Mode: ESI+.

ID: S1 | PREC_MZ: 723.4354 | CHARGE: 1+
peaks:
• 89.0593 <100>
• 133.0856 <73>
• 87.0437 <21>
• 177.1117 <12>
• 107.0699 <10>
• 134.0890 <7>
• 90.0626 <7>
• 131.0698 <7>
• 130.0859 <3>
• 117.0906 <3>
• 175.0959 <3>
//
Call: C32H66O17, seen as [M+H]+; assigned to HO-PEG16-OH, OCCOCCOCCOCCOCCOCCOCCOCCOCCOCCOCCOCCOCCOCCOCCOCCO. Class: Organooxygen compounds. RT 454 s.
Fragment ions: 87.0437 = C4H7O2+; 89.0593 = C4H9O2+ (piece *CCOCCO); 107.0699 = C4H11O3+ (piece *OCCOCCO); 131.0698 = C6H11O3+; 133.0856 = C6H13O3+ (piece *CCOCCOCCO); 177.1117 = C8H17O4+ (piece *CCOCCOCCOCCO)
Possible structures for C32H66O17 [M+H]+ (probability): HO-PEG16-OH, OCCOCCOCCOCCOCCOCCOCCOCCOCCOCCOCCOCCOCCOCCOCCOCCO 0.95; not listed 0.05

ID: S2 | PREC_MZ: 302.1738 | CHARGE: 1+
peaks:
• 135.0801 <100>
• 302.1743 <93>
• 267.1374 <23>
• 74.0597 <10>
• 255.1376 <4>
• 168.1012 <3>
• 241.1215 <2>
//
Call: Ion formula C18H24NO3+; adduct and structure open. Class: Benzene and substituted derivatives. RT 436 s.
Fragment ions: 74.0597 = C3H8NO+; 135.0801 = C9H11O+; 267.1374 = C18H19O2+ (loss of H2O + NH3); 302.1743 = C18H24NO3+ (precursor)

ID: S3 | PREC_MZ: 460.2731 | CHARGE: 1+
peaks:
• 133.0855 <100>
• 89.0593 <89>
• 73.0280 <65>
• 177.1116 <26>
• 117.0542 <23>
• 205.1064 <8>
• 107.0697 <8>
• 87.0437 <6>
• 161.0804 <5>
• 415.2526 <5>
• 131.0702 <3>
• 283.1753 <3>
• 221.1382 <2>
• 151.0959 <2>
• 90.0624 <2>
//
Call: Ion C19H42NO11+, likely [M+NH4]+ of C19H38O11; structure open. Class: Carboxylic acids and derivatives. RT 371 s.
Fragment ions: 73.0280 = C3H5O2+; 87.0437 = C4H7O2+; 89.0593 = C4H9O2+; 107.0697 = C4H11O3+; 117.0542 = C5H9O3+; 133.0855 = C6H13O3+; 161.0804 = C7H13O4+; 177.1116 = C8H17O4+; 205.1064 = C9H17O5+; 415.2526 = C18H39O10+ (loss of CH3NO)
Possible structures for C19H38O11 [M+NH4]+ (probability): O=COCCOCCOCCOCCOCCOCCOCCOCCOCCO (in silico) 0.21; not listed 0.79

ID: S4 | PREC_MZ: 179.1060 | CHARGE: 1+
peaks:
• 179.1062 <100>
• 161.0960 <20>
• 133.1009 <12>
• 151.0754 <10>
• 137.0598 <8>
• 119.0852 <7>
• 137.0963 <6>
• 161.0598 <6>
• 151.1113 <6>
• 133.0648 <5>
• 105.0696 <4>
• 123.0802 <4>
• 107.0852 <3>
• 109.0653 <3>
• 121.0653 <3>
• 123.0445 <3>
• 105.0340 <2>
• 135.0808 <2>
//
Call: Ion formula C11H15O2+; adduct and structure open. RT 28 s.
Fragment ions: 105.0340 = C7H5O+ (loss of C4H10O); 105.0696 = C8H9+ (loss of C3H6O2); 107.0852 = C8H11+ (loss of C3H4O2); 109.0653 = C7H9O+ (loss of C4H6O); 119.0852 = C9H11+ (loss of C2H4O2); 121.0653 = C8H9O+ (loss of C3H6O); 123.0445 = C7H7O2+ (loss of C4H8); 123.0802 = C8H11O+ (loss of C3H4O); 133.0648 = C9H9O+ (loss of C2H6O); 133.1009 = C10H13+ (loss of CH2O2); 135.0808 = C9H11O+ (loss of C2H4O); 137.0598 = C8H9O2+ (loss of C3H6); 137.0963 = C9H13O+ (loss of C2H2O); 151.0754 = C9H11O2+ (loss of C2H4); 151.1113 = C10H15O+ (loss of CO); 161.0960 = C11H13O+ (loss of H2O); 179.1062 = C11H15O2+ (precursor)

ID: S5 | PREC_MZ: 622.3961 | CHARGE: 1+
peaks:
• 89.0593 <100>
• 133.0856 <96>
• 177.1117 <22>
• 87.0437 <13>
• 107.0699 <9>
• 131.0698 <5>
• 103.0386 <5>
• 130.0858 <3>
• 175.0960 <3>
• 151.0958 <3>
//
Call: Ion C27H60NO14+, likely [M+NH4]+ of C27H56O14; structure open. Class: Organooxygen compounds. RT 402 s.
Fragment ions: 87.0437 = C4H7O2+; 89.0593 = C4H9O2+; 103.0386 = C4H7O3+; 107.0699 = C4H11O3+; 131.0698 = C6H11O3+; 133.0856 = C6H13O3+; 177.1117 = C8H17O4+
Possible structures for C27H56O14 [M+NH4]+ (probability): COCCOCCOCCOCCOCCOCCOCCOCCOCCOCCOCCOCCOCCO 0.30; CC(O)COCCOCCOCCOCCOCCOCCOCCOCCOCCOCCOCCOCCO (in silico) 0.04; not listed 0.66

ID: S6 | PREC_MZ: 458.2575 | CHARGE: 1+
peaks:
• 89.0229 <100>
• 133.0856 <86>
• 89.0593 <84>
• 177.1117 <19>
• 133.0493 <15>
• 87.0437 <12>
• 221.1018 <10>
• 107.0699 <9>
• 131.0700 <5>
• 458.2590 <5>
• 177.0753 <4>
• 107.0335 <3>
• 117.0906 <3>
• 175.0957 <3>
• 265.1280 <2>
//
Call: Ion formula probably C19H40NO11+. RT 443 s.
Fragment ions: 87.0437 = C4H7O2+; 89.0229 = C3H5O3+; 89.0593 = C4H9O2+; 107.0699 = C4H11O3+; 131.0700 = C6H11O3+; 133.0493 = C5H9O4+; 133.0856 = C6H13O3+; 177.0753 = C7H13O5+; 177.1117 = C8H17O4+; 221.1018 = C9H17O6+; 458.2590 = C19H40NO11+ (precursor)
Possible structures for C19H36O11 [M+NH4]+ (probability): O=C1OCCOCCOCCOCCOCCOCCOCCOCCOCCO1 (in silico) 0.11; not listed 0.89

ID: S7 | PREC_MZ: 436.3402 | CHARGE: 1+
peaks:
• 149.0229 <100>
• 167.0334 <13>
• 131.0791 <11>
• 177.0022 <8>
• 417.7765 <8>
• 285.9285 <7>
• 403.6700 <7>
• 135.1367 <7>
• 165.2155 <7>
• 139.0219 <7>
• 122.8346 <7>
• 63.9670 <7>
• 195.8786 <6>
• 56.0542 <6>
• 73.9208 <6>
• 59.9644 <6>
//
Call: Ion formula C26H46NO4+; adduct and structure open. Class: Benzene and substituted derivatives. RT 104 s.
Fragment ions: 149.0229 = C8H5O3+; 167.0334 = C8H7O4+
Possible structures for C26H42O4 [M+NH4]+ (probability): Dinonyl phthalate, CCCCCCCCCOC(=O)c1ccccc1C(=O)OCCCCCCCCC 0.13; 2-octadecoxycarbonylbenzoic acid, CCCCCCCCCCCCCCCCCCOC(=O)c1ccccc1C(=O)O 0.06; bis(2-ethylheptyl) benzene-1,2-dicarboxylate, CCCCCC(CC)COC(=O)c1ccccc1C(=O)OCC(CC)CCCCC 0.06; Octyl decyl phthalate, CCCCCCCCCCOC(=O)c1ccccc1C(=O)OCCCCCCCC 0.05; 2-(16-methylheptadecan-5-yloxycarbonyl)benzoic acid, CCCCC(CCCCCCCCCCC(C)C)OC(=O)c1ccccc1C(=O)O 0.03; not listed 0.67

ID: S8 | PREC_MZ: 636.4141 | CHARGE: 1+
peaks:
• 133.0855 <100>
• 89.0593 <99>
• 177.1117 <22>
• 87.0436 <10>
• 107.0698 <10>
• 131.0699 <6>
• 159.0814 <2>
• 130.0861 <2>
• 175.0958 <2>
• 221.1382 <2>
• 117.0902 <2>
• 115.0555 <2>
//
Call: Ion C28H62NO14+, likely [M+NH4]+ of C28H58O14; structure open. Class: Organooxygen compounds. RT 386 s.
Fragment ions: 87.0436 = C4H7O2+; 89.0593 = C4H9O2+; 107.0698 = C4H11O3+; 131.0699 = C6H11O3+; 133.0855 = C6H13O3+; 177.1117 = C8H17O4+
Possible structures for C28H58O14 [M+NH4]+ (probability): CCOCCOCCOCCOCCOCCOCCOCCOCCOCCOCCOCCOCCOCCO 0.19; OCCOCCOCCOCCOCCOCCOCCCCOCCOCCOCCOCCOCCOCCO (in silico) 0.13; not listed 0.68

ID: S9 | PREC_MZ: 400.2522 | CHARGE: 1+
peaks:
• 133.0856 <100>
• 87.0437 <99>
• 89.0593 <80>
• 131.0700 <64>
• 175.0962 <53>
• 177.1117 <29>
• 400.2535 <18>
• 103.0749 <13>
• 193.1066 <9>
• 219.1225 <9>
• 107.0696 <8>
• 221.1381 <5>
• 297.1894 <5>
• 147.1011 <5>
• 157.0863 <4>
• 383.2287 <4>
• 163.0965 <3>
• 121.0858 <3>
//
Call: Ion C17H38NO9+, likely [M+NH4]+ of C17H34O9; structure open. RT 380 s.
Fragment ions: 87.0437 = C4H7O2+; 89.0593 = C4H9O2+; 103.0749 = C5H11O2+; 107.0696 = C4H11O3+; 131.0700 = C6H11O3+; 133.0856 = C6H13O3+; 147.1011 = C7H15O3+; 157.0863 = C8H13O3+; 175.0962 = C8H15O4+; 177.1117 = C8H17O4+; 193.1066 = C8H17O5+; 219.1225 = C10H19O5+; 221.1381 = C10H21O5+; 297.1894 = C13H29O7+; 400.2535 = C17H38NO9+ (precursor)
Possible structures for C17H34O9 [M+NH4]+ (probability): COCCOCCOCCOCCOCCOCCOCCC(=O)OC 0.30; not listed 0.70

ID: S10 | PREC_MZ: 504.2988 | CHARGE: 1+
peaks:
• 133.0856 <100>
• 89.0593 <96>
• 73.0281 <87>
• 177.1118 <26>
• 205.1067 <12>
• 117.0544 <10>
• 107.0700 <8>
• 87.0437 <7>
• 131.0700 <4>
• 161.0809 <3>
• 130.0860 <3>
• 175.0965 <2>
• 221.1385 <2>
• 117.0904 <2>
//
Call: Ion C21H46NO12+, likely [M+NH4]+ of C21H42O12; structure open. Class: Carboxylic acids and derivatives. RT 403 s.
Fragment ions: 73.0281 = C3H5O2+; 87.0437 = C4H7O2+; 89.0593 = C4H9O2+; 107.0700 = C4H11O3+; 117.0544 = C5H9O3+; 131.0700 = C6H11O3+; 133.0856 = C6H13O3+; 177.1118 = C8H17O4+; 205.1067 = C9H17O5+

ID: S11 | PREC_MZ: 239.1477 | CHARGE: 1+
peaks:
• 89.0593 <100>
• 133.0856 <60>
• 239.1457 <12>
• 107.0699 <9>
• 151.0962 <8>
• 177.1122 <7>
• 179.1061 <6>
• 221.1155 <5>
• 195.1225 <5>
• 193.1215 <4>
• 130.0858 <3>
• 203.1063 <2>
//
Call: Ion formula C10H23O6+; adduct and structure open. Class: Organooxygen compounds. Possibly formed in the source. RT 116 s.
Fragment ions: 89.0593 = C4H9O2+; 107.0699 = C4H11O3+; 133.0856 = C6H13O3+; 151.0962 = C6H15O4+ (loss of C4H8O2); 177.1122 = C8H17O4+ (loss of C2H6O2); 195.1225 = C8H19O5+ (loss of C2H4O); 239.1457 = C10H23O6+ (precursor)

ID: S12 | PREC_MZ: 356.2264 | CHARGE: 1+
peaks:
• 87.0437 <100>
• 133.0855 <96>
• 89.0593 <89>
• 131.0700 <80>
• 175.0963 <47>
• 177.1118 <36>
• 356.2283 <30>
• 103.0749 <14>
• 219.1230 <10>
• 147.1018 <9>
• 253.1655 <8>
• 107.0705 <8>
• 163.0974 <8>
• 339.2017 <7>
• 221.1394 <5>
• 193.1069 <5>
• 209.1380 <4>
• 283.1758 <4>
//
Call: Ion C15H34NO8+, likely [M+NH4]+ of C15H30O8; structure open. RT 346 s.
Fragment ions: 87.0437 = C4H7O2+; 89.0593 = C4H9O2+; 103.0749 = C5H11O2+; 107.0705 = C4H11O3+; 131.0700 = C6H11O3+; 133.0855 = C6H13O3+; 147.1018 = C7H15O3+; 175.0963 = C8H15O4+; 177.1118 = C8H17O4+; 193.1069 = C8H17O5+; 209.1380 = C9H21O5+; 356.2283 = C15H34NO8+ (precursor)
Possible structures for C15H30O8 [M+NH4]+ (probability): COCCOCCOCCOCCOCCOCCC(=O)OC 0.40; COCCOCCOCCOCCOCCOCCOCC=O 0.04; not listed 0.56

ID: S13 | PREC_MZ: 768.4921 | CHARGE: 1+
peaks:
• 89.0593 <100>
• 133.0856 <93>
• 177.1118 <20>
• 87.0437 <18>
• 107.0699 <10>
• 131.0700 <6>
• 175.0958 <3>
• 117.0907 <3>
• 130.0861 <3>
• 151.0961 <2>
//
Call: Ion C34H74NO17+, likely [M+NH4]+ of C34H70O17; structure open. Class: Organooxygen compounds. RT 445 s.
Fragment ions: 87.0437 = C4H7O2+; 89.0593 = C4H9O2+; 107.0699 = C4H11O3+; 131.0700 = C6H11O3+; 133.0856 = C6H13O3+; 177.1118 = C8H17O4+
Possible structures for C34H70O17 [M+NH4]+ (probability): CCC(CO)(COCCOCCOCCOCCOCCOCCOCCO)COCCOCCOCCOCCOCCOCCOCCO (in silico) 0.07; CCC(COCCOCCOCCOCCO)(COCCOCCOCCOCCOCCO)COCCOCCOCCOCCOCCO (in silico) 0.04; not listed 0.89

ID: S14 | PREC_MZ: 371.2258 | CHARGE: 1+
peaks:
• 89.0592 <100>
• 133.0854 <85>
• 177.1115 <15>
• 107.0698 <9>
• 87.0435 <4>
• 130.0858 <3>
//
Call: Ion formula C16H35O9+; adduct and structure open. Class: Organooxygen compounds. RT 264 s.
Fragment ions: 87.0435 = C4H7O2+; 89.0592 = C4H9O2+; 107.0698 = C4H11O3+; 133.0854 = C6H13O3+; 177.1115 = C8H17O4+

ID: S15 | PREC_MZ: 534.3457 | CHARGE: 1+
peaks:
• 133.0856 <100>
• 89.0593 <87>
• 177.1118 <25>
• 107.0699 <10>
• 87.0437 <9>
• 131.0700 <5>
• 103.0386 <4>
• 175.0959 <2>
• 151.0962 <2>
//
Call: Ion C23H52NO12+, likely [M+NH4]+ of C23H48O12; structure open. RT 341 s.
Fragment ions: 87.0437 = C4H7O2+; 89.0593 = C4H9O2+; 107.0699 = C4H11O3+; 131.0700 = C6H11O3+; 133.0856 = C6H13O3+; 177.1118 = C8H17O4+
Possible structures for C23H48O12 [M+NH4]+ (probability): COCCOCCOCCOCCOCCOCCOCCOCCOCCOCCOCCO 0.17; CC(O)COCCOCCOCCOCCOCCOCCOCCOCCOCCOCCO 0.08; not listed 0.75

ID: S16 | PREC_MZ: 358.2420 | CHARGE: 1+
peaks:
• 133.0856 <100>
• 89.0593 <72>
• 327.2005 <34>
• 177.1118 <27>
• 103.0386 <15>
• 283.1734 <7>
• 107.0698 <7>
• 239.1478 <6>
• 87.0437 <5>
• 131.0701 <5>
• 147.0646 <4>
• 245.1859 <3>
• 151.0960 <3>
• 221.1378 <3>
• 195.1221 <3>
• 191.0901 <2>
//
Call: Ion C15H36NO8+, likely [M+NH4]+ of C15H32O8; structure open. Class: Organooxygen compounds. RT 208 s.
Fragment ions: 87.0437 = C4H7O2+; 89.0593 = C4H9O2+; 103.0386 = C4H7O3+; 107.0698 = C4H11O3+; 131.0701 = C6H11O3+; 133.0856 = C6H13O3+; 177.1118 = C8H17O4+; 239.1478 = C10H23O6+; 283.1734 = C12H27O7+ (loss of C3H9NO); 327.2005 = C14H31O8+ (loss of CH5N)
Possible structures for C15H32O8 [M+NH4]+ (probability): COCCOCCOCCOCCOCCOCCOCCO 0.30; OCCCOCCOCCOCCOCCOCCOCCO 0.19; CC(O)COCCOCCOCCOCCOCCOCCO 0.17; CC(CO)OCCOCCOCCOCCOCCOCCO (in silico) 0.03; not listed 0.31

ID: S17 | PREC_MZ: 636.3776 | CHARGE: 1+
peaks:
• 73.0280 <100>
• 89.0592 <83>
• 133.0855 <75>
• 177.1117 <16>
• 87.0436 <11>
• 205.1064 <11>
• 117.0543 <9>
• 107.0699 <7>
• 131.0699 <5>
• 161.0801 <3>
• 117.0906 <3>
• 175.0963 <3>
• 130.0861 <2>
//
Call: Ion C27H58NO15+, likely [M+NH4]+ of C27H54O15; structure open. Class: Carboxylic acids and derivatives. RT 467 s.
Fragment ions: 73.0280 = C3H5O2+; 87.0436 = C4H7O2+; 89.0592 = C4H9O2+; 107.0699 = C4H11O3+; 117.0543 = C5H9O3+; 131.0699 = C6H11O3+; 133.0855 = C6H13O3+; 177.1117 = C8H17O4+; 205.1064 = C9H17O5+
Possible structures for C27H54O15 [M+NH4]+ (probability): O=C(O)CCOCCOCCOCCOCCOCCOCCOCCOCCOCCOCCOCCOCCO 0.16; O=COCCOCCOCCOCCOCCOCCOCCOCCOCCOCCOCCOCCOCCO (in silico) 0.11; COC(=O)COCCOCCOCCOCCOCCOCCOCCOCCOCCOCCOCCOCCO 0.07; not listed 0.66

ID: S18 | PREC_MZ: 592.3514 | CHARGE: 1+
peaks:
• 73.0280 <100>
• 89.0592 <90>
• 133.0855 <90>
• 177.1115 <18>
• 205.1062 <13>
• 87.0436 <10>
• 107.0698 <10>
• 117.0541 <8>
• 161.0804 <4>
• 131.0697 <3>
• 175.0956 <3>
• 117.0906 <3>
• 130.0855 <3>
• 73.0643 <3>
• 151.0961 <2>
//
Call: Ion C25H54NO14+, likely [M+NH4]+ of C25H50O14; structure open. Class: Carboxylic acids and derivatives. RT 438 s.
Fragment ions: 73.0280 = C3H5O2+; 87.0436 = C4H7O2+; 89.0592 = C4H9O2+; 107.0698 = C4H11O3+; 117.0541 = C5H9O3+; 133.0855 = C6H13O3+; 161.0804 = C7H13O4+; 177.1115 = C8H17O4+; 205.1062 = C9H17O5+
Possible structures for C25H50O14 [M+NH4]+ (probability): O=COCCOCCOCCOCCOCCOCCOCCOCCOCCOCCOCCOCCO (in silico) 0.19; COC(=O)COCCOCCOCCOCCOCCOCCOCCOCCOCCOCCOCCO 0.05; O=C(O)CCOCCOCCOCCOCCOCCOCCOCCOCCOCCOCCOCCO 0.04; not listed 0.72

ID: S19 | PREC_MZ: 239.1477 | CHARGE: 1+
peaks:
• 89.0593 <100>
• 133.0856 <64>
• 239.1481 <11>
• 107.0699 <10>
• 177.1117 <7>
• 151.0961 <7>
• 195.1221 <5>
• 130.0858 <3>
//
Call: Ion formula C10H23O6+; adduct and structure open. Class: Organooxygen compounds. Possibly formed in the source. RT 144 s.
Fragment ions: 89.0593 = C4H9O2+; 107.0699 = C4H11O3+; 133.0856 = C6H13O3+; 151.0961 = C6H15O4+ (loss of C4H8O2); 177.1117 = C8H17O4+ (loss of C2H6O2); 195.1221 = C8H19O5+ (loss of C2H4O); 239.1481 = C10H23O6+ (precursor)

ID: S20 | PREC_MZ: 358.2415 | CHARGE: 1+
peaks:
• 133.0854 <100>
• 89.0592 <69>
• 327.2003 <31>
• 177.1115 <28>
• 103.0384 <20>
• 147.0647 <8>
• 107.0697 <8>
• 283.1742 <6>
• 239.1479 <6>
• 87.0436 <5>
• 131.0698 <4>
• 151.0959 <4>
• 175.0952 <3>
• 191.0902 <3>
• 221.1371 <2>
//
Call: Ion C15H36NO8+, likely [M+NH4]+ of C15H32O8; structure open. Class: Organooxygen compounds. RT 234 s.
Fragment ions: 87.0436 = C4H7O2+; 89.0592 = C4H9O2+; 103.0384 = C4H7O3+; 107.0697 = C4H11O3+; 133.0854 = C6H13O3+; 147.0647 = C6H11O4+; 177.1115 = C8H17O4+; 239.1479 = C10H23O6+; 283.1742 = C12H27O7+ (loss of C3H9NO); 327.2003 = C14H31O8+ (loss of CH5N)
Possible structures for C15H32O8 [M+NH4]+ (probability): COCCOCCOCCOCCOCCOCCOCCO 0.30; OCCCOCCOCCOCCOCCOCCOCCO 0.19; CC(O)COCCOCCOCCOCCOCCOCCO 0.17; CC(CO)OCCOCCOCCOCCOCCOCCO (in silico) 0.03; not listed 0.31

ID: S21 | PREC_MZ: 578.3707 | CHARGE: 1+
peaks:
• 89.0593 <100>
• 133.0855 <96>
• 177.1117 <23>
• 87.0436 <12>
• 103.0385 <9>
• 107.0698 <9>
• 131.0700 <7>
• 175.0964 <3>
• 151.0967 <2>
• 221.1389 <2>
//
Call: Ion C25H56NO13+, likely [M+NH4]+ of C25H52O13; structure open. Class: Organooxygen compounds. RT 379 s.
Fragment ions: 87.0436 = C4H7O2+; 89.0593 = C4H9O2+; 103.0385 = C4H7O3+; 107.0698 = C4H11O3+; 131.0700 = C6H11O3+; 133.0855 = C6H13O3+; 177.1117 = C8H17O4+
Possible structures for C25H52O13 [M+NH4]+ (probability): COCCOCCOCCOCCOCCOCCOCCOCCOCCOCCOCCOCCO 0.30; CC(O)COCCOCCOCCOCCOCCOCCOCCOCCOCCOCCOCCO 0.13; OCCCOCCOCCOCCOCCOCCOCCOCCOCCOCCOCCOCCO (in silico) 0.04; not listed 0.53

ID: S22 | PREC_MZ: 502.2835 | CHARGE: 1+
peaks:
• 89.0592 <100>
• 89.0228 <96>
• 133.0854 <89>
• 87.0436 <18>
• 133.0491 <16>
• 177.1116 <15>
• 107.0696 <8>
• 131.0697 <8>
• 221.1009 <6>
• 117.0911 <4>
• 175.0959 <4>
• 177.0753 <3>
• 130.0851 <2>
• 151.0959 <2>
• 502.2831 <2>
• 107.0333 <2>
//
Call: Ion formula probably C21H44NO12+. RT 472 s.
Fragment ions: 87.0436 = C4H7O2+; 89.0228 = C3H5O3+; 89.0592 = C4H9O2+; 107.0696 = C4H11O3+; 131.0697 = C6H11O3+; 133.0491 = C5H9O4+; 133.0854 = C6H13O3+; 177.1116 = C8H17O4+; 221.1009 = C9H17O6+; 502.2831 = C21H44NO12+ (precursor)

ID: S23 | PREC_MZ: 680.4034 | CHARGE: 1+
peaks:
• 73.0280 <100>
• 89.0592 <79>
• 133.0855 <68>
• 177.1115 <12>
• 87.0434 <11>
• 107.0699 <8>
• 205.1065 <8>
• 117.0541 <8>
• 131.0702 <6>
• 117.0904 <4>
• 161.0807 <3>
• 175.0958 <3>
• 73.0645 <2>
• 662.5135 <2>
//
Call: Ion C29H62NO16+, likely [M+NH4]+ of C29H58O16; structure open. Class: Carboxylic acids and derivatives. RT 480 s.
Fragment ions: 73.0280 = C3H5O2+; 87.0434 = C4H7O2+; 89.0592 = C4H9O2+; 107.0699 = C4H11O3+; 117.0541 = C5H9O3+; 131.0702 = C6H11O3+; 133.0855 = C6H13O3+; 177.1115 = C8H17O4+; 205.1065 = C9H17O5+
Possible structures for C29H58O16 [M+NH4]+ (probability): O=COCCOCCOCCOCCOCCOCCOCCOCCOCCOCCOCCOCCOCCOCCO (in silico) 0.18; O=C(O)CCOCCOCCOCCOCCOCCOCCOCCOCCOCCOCCOCCOCCOCCO 0.07; COC(=O)COCCOCCOCCOCCOCCOCCOCCOCCOCCOCCOCCOCCOCCO 0.04; not listed 0.71

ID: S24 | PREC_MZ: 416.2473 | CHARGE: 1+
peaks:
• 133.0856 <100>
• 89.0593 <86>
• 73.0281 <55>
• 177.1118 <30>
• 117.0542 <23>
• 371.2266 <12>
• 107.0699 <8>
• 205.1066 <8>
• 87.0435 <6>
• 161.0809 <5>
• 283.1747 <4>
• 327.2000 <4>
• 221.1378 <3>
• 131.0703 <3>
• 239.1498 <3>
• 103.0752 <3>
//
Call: Ion C17H38NO10+, likely [M+NH4]+ of C17H34O10; structure open. RT 344 s.
Fragment ions: 73.0281 = C3H5O2+; 87.0435 = C4H7O2+; 89.0593 = C4H9O2+; 107.0699 = C4H11O3+; 117.0542 = C5H9O3+; 133.0856 = C6H13O3+; 161.0809 = C7H13O4+; 177.1118 = C8H17O4+; 205.1066 = C9H17O5+; 283.1747 = C12H27O7+; 371.2266 = C16H35O9+ (loss of CH3NO)
Possible structures for C17H34O10 [M+NH4]+ (probability): COC(=O)COCCOCCOCCOCCOCCOCCOCCO 0.21; O=COCCOCCOCCOCCOCCOCCOCCOCCO (in silico) 0.10; O=C(O)CCOCCOCCOCCOCCOCCOCCOCCO 0.05; not listed 0.64

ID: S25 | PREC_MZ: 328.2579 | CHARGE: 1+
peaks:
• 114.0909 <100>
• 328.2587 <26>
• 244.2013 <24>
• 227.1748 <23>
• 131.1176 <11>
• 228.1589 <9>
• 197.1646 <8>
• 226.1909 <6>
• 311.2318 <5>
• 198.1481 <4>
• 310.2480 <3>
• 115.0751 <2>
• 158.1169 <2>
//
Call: Ion C17H34N3O3+, likely [M+H]+ of C17H33N3O3; structure open. Class: Fatty Acyls. RT 397 s.
Fragment ions: 114.0909 = C6H12NO+; 131.1176 = C6H15N2O+; 197.1646 = C11H21N2O+; 198.1481 = C11H20NO2+; 226.1909 = C12H24N3O+; 227.1748 = C12H23N2O2+; 228.1589 = C12H22NO3+; 244.2013 = C12H26N3O2+ (loss of C5H8O); 311.2318 = C17H31N2O3+ (loss of NH3); 328.2587 = C17H34N3O3+ (precursor)
Possible structures for C17H33N3O3 [M+H]+ (probability): CCCCC(=O)NCCCCCC(=O)NCCCCCC(N)=O (in silico) 0.15; not listed 0.85

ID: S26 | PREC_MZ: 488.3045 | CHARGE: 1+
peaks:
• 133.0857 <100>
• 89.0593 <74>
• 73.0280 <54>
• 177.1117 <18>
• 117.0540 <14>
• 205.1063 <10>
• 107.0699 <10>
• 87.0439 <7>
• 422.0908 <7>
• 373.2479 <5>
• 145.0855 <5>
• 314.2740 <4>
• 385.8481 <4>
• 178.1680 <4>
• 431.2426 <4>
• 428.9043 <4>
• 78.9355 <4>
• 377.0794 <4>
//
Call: Ion formula C21H46NO11+; adduct and structure open. RT 377 s.
Fragment ions: 73.0280 = C3H5O2+; 87.0439 = C4H7O2+; 89.0593 = C4H9O2+; 107.0699 = C4H11O3+; 117.0540 = C5H9O3+; 133.0857 = C6H13O3+; 145.0855 = C7H13O3+; 177.1117 = C8H17O4+; 205.1063 = C9H17O5+
Possible structures (probability): CCOC(=O)CCOCCOCCOCCOCCOCCOCCOCCOCCO as [M+NH4]+ 0.27; OCCOCCOCCOCCOCCOCCOCCOCCOCCOCC1CO1 as [M+NH4]+ 0.07; NCOCCOCCOCCOCCOCCOCCOCCOCCOCCOCCO as [M+H]+ 0.03; O=CCCOCCOCCOCCOCCOCCOCCOCCOCCOCCO as [M+NH4]+ (in silico) 0.03; not listed 0.60

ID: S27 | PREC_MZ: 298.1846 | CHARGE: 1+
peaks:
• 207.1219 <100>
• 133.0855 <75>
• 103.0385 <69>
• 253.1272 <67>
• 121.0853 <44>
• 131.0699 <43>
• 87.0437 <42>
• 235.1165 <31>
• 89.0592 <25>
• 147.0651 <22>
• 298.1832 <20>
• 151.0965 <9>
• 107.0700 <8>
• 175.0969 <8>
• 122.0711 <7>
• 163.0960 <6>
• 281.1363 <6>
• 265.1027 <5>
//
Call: Ion C12H28NO7+, likely [M+NH4]+ of C12H24O7; structure open. Class: Carboxylic acids and derivatives. RT 156 s.
Fragment ions: 87.0437 = C4H7O2+; 89.0592 = C4H9O2+; 103.0385 = C4H7O3+; 107.0700 = C4H11O3+; 121.0853 = C5H13O3+; 131.0699 = C6H11O3+; 133.0855 = C6H13O3+; 147.0651 = C6H11O4+; 151.0965 = C6H15O4+; 163.0960 = C7H15O4+; 207.1219 = C9H19O5+ (loss of C3H9NO2); 235.1165 = C10H19O6+ (loss of C2H9NO); 253.1272 = C10H21O7+ (loss of C2H7N); 298.1832 = C12H28NO7+ (precursor)
Possible structures for C12H24O7 [M+NH4]+ (probability): CCOC(=O)COCCOCCOCCOCCO 0.48; not listed 0.52

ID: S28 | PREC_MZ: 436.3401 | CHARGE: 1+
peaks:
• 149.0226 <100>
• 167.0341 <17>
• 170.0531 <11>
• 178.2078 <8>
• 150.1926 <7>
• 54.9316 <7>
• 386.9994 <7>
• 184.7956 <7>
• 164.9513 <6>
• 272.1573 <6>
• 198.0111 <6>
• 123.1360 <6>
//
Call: Ion formula C26H46NO4+; adduct and structure open. Class: Benzene and substituted derivatives. RT 70 s.
Fragment ions: 149.0226 = C8H5O3+; 167.0341 = C8H7O4+
Possible structures for C26H42O4 [M+NH4]+ (probability): Dinonyl phthalate, CCCCCCCCCOC(=O)c1ccccc1C(=O)OCCCCCCCCC 0.16; Octyl decyl phthalate, CCCCCCCCCCOC(=O)c1ccccc1C(=O)OCCCCCCCC 0.07; 2-octadecoxycarbonylbenzoic acid, CCCCCCCCCCCCCCCCCCOC(=O)c1ccccc1C(=O)O 0.06; bis(2-ethylheptyl) benzene-1,2-dicarboxylate, CCCCCC(CC)COC(=O)c1ccccc1C(=O)OCC(CC)CCCCC 0.05; CCCCC(C)COC(=O)c1ccccc1C(=O)OCCC(C)CC(C)CCCC 0.04; not listed 0.62

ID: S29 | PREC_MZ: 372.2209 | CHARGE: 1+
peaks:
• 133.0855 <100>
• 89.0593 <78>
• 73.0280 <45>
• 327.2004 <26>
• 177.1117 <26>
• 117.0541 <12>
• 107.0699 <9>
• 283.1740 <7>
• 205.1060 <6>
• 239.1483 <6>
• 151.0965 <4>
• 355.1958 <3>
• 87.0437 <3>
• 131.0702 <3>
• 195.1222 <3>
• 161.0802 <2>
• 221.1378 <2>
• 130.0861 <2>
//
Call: Ion C15H34NO9+, likely [M+NH4]+ of C15H30O9; structure open. Class: Carboxylic acids and derivatives. RT 313 s.
Fragment ions: 73.0280 = C3H5O2+; 89.0593 = C4H9O2+; 107.0699 = C4H11O3+; 117.0541 = C5H9O3+; 133.0855 = C6H13O3+; 177.1117 = C8H17O4+; 239.1483 = C10H23O6+; 283.1740 = C12H27O7+ (loss of C3H7NO2); 327.2004 = C14H31O8+ (loss of CH3NO)
Possible structures for C15H30O9 [M+NH4]+ (probability): O=COCCOCCOCCOCCOCCOCCOCCO (in silico) 0.22; O=C(O)CCOCCOCCOCCOCCOCCOCCO 0.05; not listed 0.73

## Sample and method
Mass spectrometer: LTQ Orbitrap Elite
Run type: blank
Dataset: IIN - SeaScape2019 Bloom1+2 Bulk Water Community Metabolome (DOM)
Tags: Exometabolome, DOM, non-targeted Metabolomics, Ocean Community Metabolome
